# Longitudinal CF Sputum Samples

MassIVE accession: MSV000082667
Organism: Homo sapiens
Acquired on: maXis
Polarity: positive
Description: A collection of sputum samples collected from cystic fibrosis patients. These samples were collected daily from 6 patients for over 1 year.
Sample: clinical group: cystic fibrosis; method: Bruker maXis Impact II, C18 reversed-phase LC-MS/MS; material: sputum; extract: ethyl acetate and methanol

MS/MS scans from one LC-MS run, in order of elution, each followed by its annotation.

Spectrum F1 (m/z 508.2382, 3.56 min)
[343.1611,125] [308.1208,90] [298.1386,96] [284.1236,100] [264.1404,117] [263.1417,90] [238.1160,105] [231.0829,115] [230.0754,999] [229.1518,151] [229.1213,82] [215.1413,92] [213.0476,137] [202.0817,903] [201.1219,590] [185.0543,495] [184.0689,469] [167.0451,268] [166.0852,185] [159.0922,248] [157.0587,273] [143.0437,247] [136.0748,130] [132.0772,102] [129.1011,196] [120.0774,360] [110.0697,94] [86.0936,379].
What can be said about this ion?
Ion C23H34N5O8+, likely [M+H]+ of C23H33N5O8; structure open.
Candidates for C23H33N5O8 [M+H]+, with the chance of each: 0.07 CC(C)CC(NC(=O)C(CC(=O)O)NC(=O)C(N)CC(N)=O)C(=O)NC(Cc1ccccc1)C(=O)O (in silico); 0.03 CCC(C)C(NC(=O)C(CC(=O)O)NC(=O)C(N)CC(N)=O)C(=O)NC(Cc1ccccc1)C(=O)O (in silico); 0.90 something else
Peaks: 110.0697 = C5H8N3+; 129.1011 = C6H13N2O+; 136.0748 = C8H10NO+; 143.0437 = C5H7N2O3+; 157.0587 = C6H9N2O3+; 166.0852 = C9H12NO2+; 184.0689 = C7H10N3O3+; 185.0543 = C7H9N2O4+; 201.1219 = C9H17N2O3+; 213.0476 = C8H9N2O5+; 215.1413 = C15H19O+; 229.1213 = C15H17O2+; 229.1518 = C11H21N2O3+; 230.0754 = C8H12N3O5+; 238.1160 = C11H16N3O3+; 263.1417 = C19H19O+; 308.1208 = C14H18N3O5+; 343.1611 = C19H23N2O4+

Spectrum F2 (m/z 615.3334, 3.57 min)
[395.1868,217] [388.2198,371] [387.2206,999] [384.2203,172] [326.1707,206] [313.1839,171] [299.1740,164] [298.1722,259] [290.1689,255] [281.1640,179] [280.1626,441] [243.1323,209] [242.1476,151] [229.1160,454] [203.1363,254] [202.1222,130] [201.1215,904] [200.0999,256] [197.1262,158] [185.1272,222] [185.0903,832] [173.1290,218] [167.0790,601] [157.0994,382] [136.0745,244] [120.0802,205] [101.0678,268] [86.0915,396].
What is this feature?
Ion C27H47N6O10+, likely [M+H]+ of C27H46N6O10; structure open. Class: Polypeptides.
Peaks: 120.0802 = C8H10N+; 136.0745 = C8H10NO+; 157.0994 = C12H13+; 167.0790 = C8H11N2O2+; 185.0903 = C8H13N2O3+; 185.1272 = C9H17N2O2+; 197.1262 = C10H17N2O2+; 201.1215 = C9H17N2O3+; 203.1363 = C9H19N2O3+; 242.1476 = C11H20N3O3+; 280.1626 = C14H22N3O3+; 290.1689 = C12H24N3O5+; 298.1722 = C14H24N3O4+; 299.1740 = C18H23N2O2+; 388.2198 = C21H30N3O4+

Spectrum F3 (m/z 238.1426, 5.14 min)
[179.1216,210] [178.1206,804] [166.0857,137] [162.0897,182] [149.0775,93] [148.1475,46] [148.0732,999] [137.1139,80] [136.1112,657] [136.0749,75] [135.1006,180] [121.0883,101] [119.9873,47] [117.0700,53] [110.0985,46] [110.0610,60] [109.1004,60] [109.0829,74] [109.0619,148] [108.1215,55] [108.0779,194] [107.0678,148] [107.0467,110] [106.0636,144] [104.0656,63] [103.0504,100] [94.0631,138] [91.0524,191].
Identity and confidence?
Ion C13H20NO3+, likely [M+H]+ of C13H19NO3; structure open.
Peaks: 91.0524 = C7H7+; 94.0631 = C6H8N+; 106.0636 = C7H8N+; 109.1004 = C8H13+; 117.0700 = C9H9+; 121.0883 = C8H11N+•; 135.1006 = C6H15O3+; 136.0749 = C8H10NO+; 136.1112 = C9H14N+; 148.0732 = C9H10NO+; 162.0897 = C10H12NO+; 166.0857 = C9H12NO2+; 178.1206 = C11H16NO+

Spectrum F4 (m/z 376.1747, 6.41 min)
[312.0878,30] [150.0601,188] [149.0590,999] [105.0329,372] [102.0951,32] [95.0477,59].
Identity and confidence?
Triethylene glycol dibenzoate, O=C(OCCOCCOCCOC(=O)c1ccccc1)c1ccccc1; C20H22O6, [M+NH4]+. No standard was run.
Candidates for C20H22O6 [M+NH4]+, with the chance of each: 0.96 Triethylene glycol dibenzoate, O=C(OCCOCCOCCOC(=O)c1ccccc1)c1ccccc1; 0.04 something else
Peaks: 95.0477 = C6H7O+; 105.0329 = C7H5O+ benzoyl; 149.0590 = C9H9O2+ (*CCOC(=O)c1ccccc1)

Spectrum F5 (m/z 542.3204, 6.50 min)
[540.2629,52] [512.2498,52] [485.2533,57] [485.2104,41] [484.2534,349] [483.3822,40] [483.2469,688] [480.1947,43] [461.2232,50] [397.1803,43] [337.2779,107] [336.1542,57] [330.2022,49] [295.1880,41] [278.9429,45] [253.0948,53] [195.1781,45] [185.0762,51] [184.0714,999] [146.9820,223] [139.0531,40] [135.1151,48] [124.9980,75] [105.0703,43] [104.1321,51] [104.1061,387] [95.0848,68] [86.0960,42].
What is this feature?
Composition C26H50NNaO7P+; not identified further. Class: Glycerophospholipids.
Peaks: 86.0960 = C5H12N+; 95.0848 = C7H11+; 104.1061 = C5H14NO+; 135.1151 = C10H15+; 139.0531 = C11H7+; 146.9820 = C4H4O4P+; 295.1880 = C17H27O4+; 336.1542 = C14H27NO6P+; 483.2469 = C23H41NaO7P+

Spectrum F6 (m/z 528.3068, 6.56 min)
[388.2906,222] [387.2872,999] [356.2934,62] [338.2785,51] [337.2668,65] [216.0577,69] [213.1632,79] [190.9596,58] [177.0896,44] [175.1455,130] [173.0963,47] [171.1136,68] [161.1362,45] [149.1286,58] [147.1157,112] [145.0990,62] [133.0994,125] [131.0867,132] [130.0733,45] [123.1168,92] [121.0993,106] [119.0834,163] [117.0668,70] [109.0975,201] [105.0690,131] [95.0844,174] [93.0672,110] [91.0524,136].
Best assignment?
Composition C27H47NO7P+; not identified further.
Peaks: 91.0524 = C7H7+; 95.0844 = C7H11+; 105.0690 = C8H9+; 119.0834 = C9H11+; 121.0993 = C9H13+; 123.1168 = C9H15+; 133.0994 = C10H13+; 145.0990 = C11H13+; 147.1157 = C11H15+; 175.1455 = C13H19+; 177.0896 = C11H13O2+; 213.1632 = C16H21+; 338.2785 = C17H41NO3P+; 356.2934 = C24H38NO+; 387.2872 = C25H39O3+

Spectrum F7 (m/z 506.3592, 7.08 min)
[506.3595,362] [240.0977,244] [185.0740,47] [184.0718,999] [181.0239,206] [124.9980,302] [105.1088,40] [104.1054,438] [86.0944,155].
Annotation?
Composition C26H53NO6P+; not identified further.
Peaks: 104.1054 = C5H14NO+; 124.9980 = C2H6O4P+; 181.0239 = C5H10O5P+; 184.0718 = C5H15NO4P+; 240.0977 = C8H19NO5P+; 506.3595 = precursor

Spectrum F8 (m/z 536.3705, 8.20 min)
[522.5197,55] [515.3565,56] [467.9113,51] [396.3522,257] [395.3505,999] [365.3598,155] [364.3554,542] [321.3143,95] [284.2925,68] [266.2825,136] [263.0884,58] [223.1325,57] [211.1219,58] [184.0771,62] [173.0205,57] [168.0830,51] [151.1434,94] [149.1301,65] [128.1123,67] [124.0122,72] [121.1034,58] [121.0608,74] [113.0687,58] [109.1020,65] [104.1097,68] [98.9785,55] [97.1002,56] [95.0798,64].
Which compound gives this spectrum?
Composition C27H55NO7P+; not identified further.
Peaks: 97.1002 = C7H13+; 149.1301 = C11H17+; 266.2825 = C18H36N+; 284.2925 = C18H38NO+; 321.3143 = C22H41O+; 364.3554 = C24H46NO+; 395.3505 = C25H47O3+

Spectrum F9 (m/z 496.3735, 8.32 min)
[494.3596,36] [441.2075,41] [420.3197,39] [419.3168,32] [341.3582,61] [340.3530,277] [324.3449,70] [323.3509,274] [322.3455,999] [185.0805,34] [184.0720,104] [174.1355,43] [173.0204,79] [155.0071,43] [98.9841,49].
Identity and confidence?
Ion C25H55NO6P+, likely [M+H]+ of C25H54NO6P; structure open. Class: Glycerophospholipids.
Peaks: 98.9841 = H4O4P+; 173.0204 = C3H10O6P+; 184.0720 = C5H15NO4P+; 322.3455 = C22H44N+; 340.3530 = C22H46NO+

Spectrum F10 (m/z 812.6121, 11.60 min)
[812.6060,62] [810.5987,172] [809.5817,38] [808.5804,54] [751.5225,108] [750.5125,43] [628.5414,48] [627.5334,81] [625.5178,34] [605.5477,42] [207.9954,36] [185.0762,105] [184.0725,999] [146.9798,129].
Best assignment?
Ion C46H87NO8P+, likely [M+H]+ of C46H86NO8P; structure open. Class: Glycerophospholipids.
Peaks: 184.0725 = C5H15NO4P+; 605.5477 = C39H73O4+
